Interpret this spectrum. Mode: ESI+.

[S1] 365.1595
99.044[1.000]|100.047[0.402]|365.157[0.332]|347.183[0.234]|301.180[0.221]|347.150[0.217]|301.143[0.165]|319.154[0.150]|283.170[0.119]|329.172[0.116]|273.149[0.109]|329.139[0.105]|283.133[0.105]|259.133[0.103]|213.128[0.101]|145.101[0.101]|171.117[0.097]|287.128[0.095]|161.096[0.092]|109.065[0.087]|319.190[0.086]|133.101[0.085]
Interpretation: Likely formula C19H24O7 ([M+H]+, ion C19H25O7+). RT 6.7 min.
Ranked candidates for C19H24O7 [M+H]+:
  Nagilactone B, CC(C)c1oc(=O)cc2c1C(O)C1OC(=O)C3(C)CC(O)C(O)C2(C)C13 (6%)
  CC1CCC2C(CC3C=CC(=O)O3)C(=O)OC3OC4(C)CCC1C32OO4 (4%)
  C=C(C)C1CC=C2C(=O)OC(CC3(C)CC(=O)C(O3)C(O)C(=O)C1)C2O (3%)
  none of these (87%)
Fragment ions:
  99.044 C5H7O2+
  109.065 C7H9O+
  133.101 C10H13+
  145.101 C11H13+
  161.096 C11H13O+
  171.117 C13H15+
  213.128 C15H17O+
  259.133 C16H19O3+
  273.149 C17H21O3+ (C2H4O4 lost)
  283.133 C18H19O3+ (CH6O4 lost)
  287.128 C17H19O4+ (C2H6O3 lost)
  301.143 C18H21O4+ (CH2O2 + H2O lost)
  319.154 C18H23O5+ (CH2O2 lost)
  329.139 C19H21O5+ (2 H2O lost)
  347.150 C19H23O6+ (H2O lost)
  365.157 C19H25O7+ precursor

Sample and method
Source given for the study: environmental samples
Mass spectrometer: Q Exactive
Study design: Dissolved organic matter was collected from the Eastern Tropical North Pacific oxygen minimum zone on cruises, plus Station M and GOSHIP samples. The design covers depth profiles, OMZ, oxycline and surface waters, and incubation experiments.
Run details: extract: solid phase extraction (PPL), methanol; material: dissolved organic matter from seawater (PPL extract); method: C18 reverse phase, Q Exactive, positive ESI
Dataset: Lab ETNP 2017 and 2018
Accession: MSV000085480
